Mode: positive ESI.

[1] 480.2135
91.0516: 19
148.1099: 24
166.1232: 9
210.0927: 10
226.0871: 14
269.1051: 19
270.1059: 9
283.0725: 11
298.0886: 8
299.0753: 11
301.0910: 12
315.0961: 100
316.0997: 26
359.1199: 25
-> Best structure, with high confidence: Nicardipine, COC(=O)C1=C(C)NC(C)=C(C(=O)OCCN(C)Cc2ccccc2)C1c1cccc([N+](=O)[O-])c1 (C26H29N3O6, [M+H]+). tR 228 s.
Assigned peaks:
  m/z 359.1199 C18H19N2O6+
  m/z 315.0961 C16H15N2O5+
  m/z 283.0725 C15H11N2O4+
  m/z 269.1051 C19H13N2+
  m/z 226.0871 C14H12NO2+
  m/z 210.0927 C14H12NO+
  m/z 166.1232 C10H16NO+ (*OCCN(C)Cc1ccccc1)
  m/z 148.1099 C10H14N+ (*CCN(C)Cc1ccccc1)
  m/z 91.0516 C2H7N2O2+
Structure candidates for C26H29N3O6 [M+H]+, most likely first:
  94% Nicardipine, COC(=O)C1=C(C)NC(C)=C(C(=O)OCCN(C)Cc2ccccc2)C1c1cccc([N+](=O)[O-])c1
  6% none of these

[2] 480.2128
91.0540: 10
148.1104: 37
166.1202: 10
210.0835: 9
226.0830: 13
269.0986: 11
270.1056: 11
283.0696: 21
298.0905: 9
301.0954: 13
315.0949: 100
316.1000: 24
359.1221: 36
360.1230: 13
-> Best structure, with high confidence: Nicardipine, COC(=O)C1=C(C)NC(C)=C(C(=O)OCCN(C)Cc2ccccc2)C1c1cccc([N+](=O)[O-])c1 (C26H29N3O6, [M+H]+). tR 214 s.
Assigned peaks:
  m/z 359.1221 C18H19N2O6+
  m/z 315.0949 C16H15N2O5+
  m/z 301.0954 C19H13N2O2+
  m/z 283.0696 C15H11N2O4+
  m/z 270.1056 C11H16N3O5+
  m/z 269.0986 C13H17O6+
  m/z 166.1202 C10H16NO+ (*OCCN(C)Cc1ccccc1)
  m/z 148.1104 C10H14N+ (*CCN(C)Cc1ccccc1)
  m/z 91.0540 C7H7+ benzyl/tropylium
Structure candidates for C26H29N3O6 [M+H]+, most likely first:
  99% Nicardipine, COC(=O)C1=C(C)NC(C)=C(C(=O)OCCN(C)Cc2ccccc2)C1c1cccc([N+](=O)[O-])c1
  1% none of these

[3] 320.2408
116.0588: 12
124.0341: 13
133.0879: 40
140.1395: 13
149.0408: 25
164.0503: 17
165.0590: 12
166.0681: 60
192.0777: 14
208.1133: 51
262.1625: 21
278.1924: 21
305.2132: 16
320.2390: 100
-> The ion is C20H34NS+. tR 300 s.
Assigned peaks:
  m/z 320.2390 C20H34NS+ (precursor)
  m/z 278.1924 C17H28NS+
  m/z 262.1625 C16H24NS+
  m/z 208.1133 C12H18NS+
  m/z 166.0681 C9H12NS+
  m/z 149.0408 C9H9S+
Structure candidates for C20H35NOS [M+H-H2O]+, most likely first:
  30% suloctidil, CCCCCCCCNC(C)C(O)c1ccc(SC(C)C)cc1
  70% none of these

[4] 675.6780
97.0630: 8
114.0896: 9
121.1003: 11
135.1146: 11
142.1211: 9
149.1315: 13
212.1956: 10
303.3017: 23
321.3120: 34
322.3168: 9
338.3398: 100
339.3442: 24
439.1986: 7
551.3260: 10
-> The ion is C44H87N2O2+. tR 496 s.
Assigned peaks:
  m/z 338.3398 C22H44NO+
  m/z 321.3120 C22H41O+
  m/z 149.1315 C11H17+
  m/z 142.1211 C8H16NO+
  m/z 135.1146 C10H15+
  m/z 121.1003 C9H13+
  m/z 114.0896 C6H12NO+
  m/z 97.0630 C6H9O+

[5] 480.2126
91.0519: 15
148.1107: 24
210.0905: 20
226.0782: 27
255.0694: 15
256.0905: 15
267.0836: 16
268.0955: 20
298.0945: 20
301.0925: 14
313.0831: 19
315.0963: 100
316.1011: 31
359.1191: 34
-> Best structure, with high confidence: Nicardipine, COC(=O)C1=C(C)NC(C)=C(C(=O)OCCN(C)Cc2ccccc2)C1c1cccc([N+](=O)[O-])c1 (C26H29N3O6, [M+H]+). tR 212 s.
Assigned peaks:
  m/z 359.1191 C18H19N2O6+
  m/z 315.0963 C16H15N2O5+
  m/z 313.0831 C16H13N2O5+
  m/z 268.0955 C16H14NO3+
  m/z 267.0836 C13H15O6+
  m/z 256.0905 C10H14N3O5+
  m/z 210.0905 C14H12NO+
  m/z 148.1107 C10H14N+ (*CCN(C)Cc1ccccc1)
Structure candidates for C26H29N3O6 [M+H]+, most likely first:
  99% Nicardipine, COC(=O)C1=C(C)NC(C)=C(C(=O)OCCN(C)Cc2ccccc2)C1c1cccc([N+](=O)[O-])c1
  1% none of these

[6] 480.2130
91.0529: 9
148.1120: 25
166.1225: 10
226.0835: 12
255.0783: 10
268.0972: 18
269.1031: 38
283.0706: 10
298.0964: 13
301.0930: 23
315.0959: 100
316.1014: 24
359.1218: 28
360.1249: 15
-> Best structure, with high confidence: Nicardipine, COC(=O)C1=C(C)NC(C)=C(C(=O)OCCN(C)Cc2ccccc2)C1c1cccc([N+](=O)[O-])c1 (C26H29N3O6, [M+H]+). tR 231 s.
Assigned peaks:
  m/z 359.1218 C18H19N2O6+
  m/z 315.0959 C16H15N2O5+
  m/z 283.0706 C15H11N2O4+
  m/z 269.1031 C13H17O6+
  m/z 268.0972 C16H14NO3+
  m/z 166.1225 C10H16NO+ (*OCCN(C)Cc1ccccc1)
  m/z 148.1120 C10H14N+ (*CCN(C)Cc1ccccc1)
  m/z 91.0529 C7H7+ benzyl/tropylium
Structure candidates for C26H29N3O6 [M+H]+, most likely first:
  96% Nicardipine, COC(=O)C1=C(C)NC(C)=C(C(=O)OCCN(C)Cc2ccccc2)C1c1cccc([N+](=O)[O-])c1
  4% none of these

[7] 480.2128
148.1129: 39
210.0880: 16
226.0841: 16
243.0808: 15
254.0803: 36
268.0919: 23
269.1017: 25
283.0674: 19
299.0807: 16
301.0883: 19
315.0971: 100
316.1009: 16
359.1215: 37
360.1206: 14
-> Best structure, with high confidence: Nicardipine, COC(=O)C1=C(C)NC(C)=C(C(=O)OCCN(C)Cc2ccccc2)C1c1cccc([N+](=O)[O-])c1 (C26H29N3O6, [M+H]+). tR 211 s.
Assigned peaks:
  m/z 359.1215 C18H19N2O6+
  m/z 283.0674 C15H11N2O4+
  m/z 269.1017 C13H17O6+
  m/z 268.0919 C11H14N3O5+
  m/z 254.0803 C15H12NO3+
  m/z 243.0808 C18H11O+
  m/z 148.1129 C10H14N+ (*CCN(C)Cc1ccccc1)
Structure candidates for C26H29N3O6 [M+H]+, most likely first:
  100% Nicardipine, COC(=O)C1=C(C)NC(C)=C(C(=O)OCCN(C)Cc2ccccc2)C1c1cccc([N+](=O)[O-])c1
  0% none of these

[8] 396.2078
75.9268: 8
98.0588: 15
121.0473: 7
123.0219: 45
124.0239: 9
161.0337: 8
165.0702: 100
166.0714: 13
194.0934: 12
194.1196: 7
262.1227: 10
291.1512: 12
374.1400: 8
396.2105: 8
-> Best structure, with high confidence: Spiperone, O=C(CCCN1CCC2(CC1)C(=O)NCN2c1ccccc1)c1ccc(F)cc1 (C23H26FN3O2, [M+H]+). tR 229 s.
Assigned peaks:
  m/z 396.2105 C23H27FN3O2+ (precursor)
  m/z 194.0934 C9H12N3O2+
  m/z 161.0337 C8H5N2O2+
  m/z 98.0588 C5H8NO+
Structure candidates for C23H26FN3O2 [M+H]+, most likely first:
  100% Spiperone, O=C(CCCN1CCC2(CC1)C(=O)NCN2c1ccccc1)c1ccc(F)cc1
  0% none of these

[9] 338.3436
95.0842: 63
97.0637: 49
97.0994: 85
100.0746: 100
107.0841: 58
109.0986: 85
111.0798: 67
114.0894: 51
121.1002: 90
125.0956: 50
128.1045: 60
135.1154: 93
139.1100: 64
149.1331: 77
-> The ion is C22H44NO+. Possibly formed in the source. tR 497 s.
Assigned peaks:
  m/z 149.1331 C11H17+
  m/z 139.1100 C9H15O+
  m/z 135.1154 C10H15+
  m/z 125.0956 C8H13O+
  m/z 121.1002 C9H13+
  m/z 114.0894 C6H12NO+
  m/z 111.0798 C7H11O+
  m/z 107.0841 C8H11+
  m/z 100.0746 C5H10NO+
  m/z 97.0994 C7H13+
  m/z 97.0637 C6H9O+
  m/z 95.0842 C7H11+

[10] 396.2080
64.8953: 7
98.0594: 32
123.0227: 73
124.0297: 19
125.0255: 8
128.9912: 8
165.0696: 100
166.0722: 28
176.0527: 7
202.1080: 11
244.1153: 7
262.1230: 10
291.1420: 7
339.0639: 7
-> Best structure, with high confidence: Spiperone, O=C(CCCN1CCC2(CC1)C(=O)NCN2c1ccccc1)c1ccc(F)cc1 (C23H26FN3O2, [M+H]+). tR 211 s.
Assigned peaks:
  m/z 244.1153 C15H15FNO+
  m/z 124.0297 C5H3FN3+
  m/z 98.0594 C5H8NO+
Structure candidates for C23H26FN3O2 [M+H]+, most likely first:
  100% Spiperone, O=C(CCCN1CCC2(CC1)C(=O)NCN2c1ccccc1)c1ccc(F)cc1
  0% none of these

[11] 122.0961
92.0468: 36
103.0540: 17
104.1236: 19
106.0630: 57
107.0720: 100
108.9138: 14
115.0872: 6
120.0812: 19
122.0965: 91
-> Likely formula C8H11N ([M+H]+, ion C8H12N+). tR 527 s.
Assigned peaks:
  m/z 122.0965 C8H12N+ (precursor)
  m/z 106.0630 C7H8N+

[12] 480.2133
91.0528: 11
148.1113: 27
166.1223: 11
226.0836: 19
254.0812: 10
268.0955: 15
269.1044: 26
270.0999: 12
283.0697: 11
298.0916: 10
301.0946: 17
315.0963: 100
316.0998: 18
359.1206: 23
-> Best structure, with high confidence: Nicardipine, COC(=O)C1=C(C)NC(C)=C(C(=O)OCCN(C)Cc2ccccc2)C1c1cccc([N+](=O)[O-])c1 (C26H29N3O6, [M+H]+). tR 229 s.
Assigned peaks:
  m/z 359.1206 C18H19N2O6+
  m/z 315.0963 C16H15N2O5+
  m/z 301.0946 C19H13N2O2+
  m/z 283.0697 C15H11N2O4+
  m/z 270.0999 C18H12N3+
  m/z 268.0955 C16H14NO3+
  m/z 254.0812 C15H12NO3+
  m/z 166.1223 C10H16NO+ (*OCCN(C)Cc1ccccc1)
  m/z 148.1113 C10H14N+ (*CCN(C)Cc1ccccc1)
  m/z 91.0528 C7H7+ benzyl/tropylium
Structure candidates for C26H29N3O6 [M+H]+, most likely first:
  96% Nicardipine, COC(=O)C1=C(C)NC(C)=C(C(=O)OCCN(C)Cc2ccccc2)C1c1cccc([N+](=O)[O-])c1
  4% none of these

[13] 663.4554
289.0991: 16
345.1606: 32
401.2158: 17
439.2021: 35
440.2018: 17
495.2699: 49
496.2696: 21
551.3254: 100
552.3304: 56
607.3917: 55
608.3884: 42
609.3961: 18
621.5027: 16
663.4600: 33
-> The ion is C42H64O4P+. tR 479 s.
Assigned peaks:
  m/z 607.3917 C38H56O4P+
  m/z 551.3254 C34H48O4P+
  m/z 495.2699 C30H40O4P+
  m/z 439.2021 C26H32O4P+
Structure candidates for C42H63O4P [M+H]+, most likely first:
  41% Tris(2,4-di-tert-butylphenyl)phosphate, CC(C)(C)c1ccc(OP(=O)(Oc2ccc(C(C)(C)C)cc2C(C)(C)C)Oc2ccc(C(C)(C)C)cc2C(C)(C)C)c(C(C)(C)C)c1
  5% tris(2,6-ditert-butylphenyl) phosphate, CC(C)(C)c1cccc(C(C)(C)C)c1OP(=O)(Oc1c(C(C)(C)C)cccc1C(C)(C)C)Oc1c(C(C)(C)C)cccc1C(C)(C)C
  3% tris(2,5-ditert-butylphenyl) phosphate, CC(C)(C)c1ccc(C(C)(C)C)c(OP(=O)(Oc2cc(C(C)(C)C)ccc2C(C)(C)C)Oc2cc(C(C)(C)C)ccc2C(C)(C)C)c1
  51% none of these

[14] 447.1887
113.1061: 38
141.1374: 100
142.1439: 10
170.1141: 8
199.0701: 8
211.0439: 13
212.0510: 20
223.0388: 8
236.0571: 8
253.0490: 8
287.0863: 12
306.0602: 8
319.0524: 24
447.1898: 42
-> Best structure, with high confidence: Thioproperazine, CN1CCN(CCCN2c3ccccc3Sc3ccc(S(=O)(=O)N(C)C)cc32)CC1 (C22H30N4O2S2, [M+H]+). tR 228 s.
Assigned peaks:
  m/z 447.1898 C22H31N4O2S2+ (precursor)
  m/z 319.0524 C15H15N2O2S2+ (*CN1c2ccccc2Sc2ccc(S(=O)(=O)N(C)C)cc21)
  m/z 306.0602 C15H16NO2S2+
  m/z 236.0571 C12H14NS2+
  m/z 141.1374 C8H17N2+ (*CCCN1CCN(C)CC1)
  m/z 113.1061 C6H13N2+ (*CN1CCN(C)CC1)
Structure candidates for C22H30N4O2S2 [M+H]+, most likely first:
  100% Thioproperazine, CN1CCN(CCCN2c3ccccc3Sc3ccc(S(=O)(=O)N(C)C)cc32)CC1
  0% none of these

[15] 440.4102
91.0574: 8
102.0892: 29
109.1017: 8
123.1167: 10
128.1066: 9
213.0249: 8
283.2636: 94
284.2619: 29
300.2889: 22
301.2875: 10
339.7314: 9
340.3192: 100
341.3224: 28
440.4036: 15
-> Likely formula C27H53NO3 ([M+H]+, ion C27H54NO3+). tR 358 s.
Assigned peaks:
  m/z 440.4036 C27H54NO3+ (precursor)
  m/z 340.3192 C21H42NO2+
  m/z 300.2889 C18H38NO2+
  m/z 283.2636 C18H35O2+
  m/z 128.1066 C7H14NO+
  m/z 123.1167 C9H15+
  m/z 109.1017 C8H13+
  m/z 102.0892 C5H12NO+
Structure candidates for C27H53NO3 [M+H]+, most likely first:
  21% CCCCCCCCCCCCCCCC(=O)OCCN1C(C)(C)CC(O)CC1(C)C (in silico)
  79% none of these

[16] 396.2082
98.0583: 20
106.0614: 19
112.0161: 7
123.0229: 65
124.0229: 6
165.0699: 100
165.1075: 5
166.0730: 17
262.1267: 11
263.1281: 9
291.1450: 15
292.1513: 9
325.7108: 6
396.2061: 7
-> Best structure, with high confidence: Spiperone, O=C(CCCN1CCC2(CC1)C(=O)NCN2c1ccccc1)c1ccc(F)cc1 (C23H26FN3O2, [M+H]+). tR 231 s.
Assigned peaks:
  m/z 396.2061 C23H27FN3O2+ (precursor)
  m/z 292.1513 C20H19FN+
  m/z 291.1450 C19H19N2O+
  m/z 165.1075 C11H14F+
  m/z 98.0583 C5H8NO+
Structure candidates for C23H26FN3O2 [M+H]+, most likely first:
  100% Spiperone, O=C(CCCN1CCC2(CC1)C(=O)NCN2c1ccccc1)c1ccc(F)cc1
  0% none of these

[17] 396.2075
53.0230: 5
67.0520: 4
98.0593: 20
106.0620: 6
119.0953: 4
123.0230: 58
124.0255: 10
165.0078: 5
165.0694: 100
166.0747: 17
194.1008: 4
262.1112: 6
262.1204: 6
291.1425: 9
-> Best structure, with high confidence: Spiperone, O=C(CCCN1CCC2(CC1)C(=O)NCN2c1ccccc1)c1ccc(F)cc1 (C23H26FN3O2, [M+H]+). tR 212 s.
Assigned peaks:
  m/z 98.0593 C5H8NO+
Structure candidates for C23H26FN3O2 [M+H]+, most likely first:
  96% Spiperone, O=C(CCCN1CCC2(CC1)C(=O)NCN2c1ccccc1)c1ccc(F)cc1
  4% none of these

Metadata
MS platform: maXis
Dose: 10 µM
Extract: methanol
Run type: standard
Study: NIH Pharmacologically Active Library
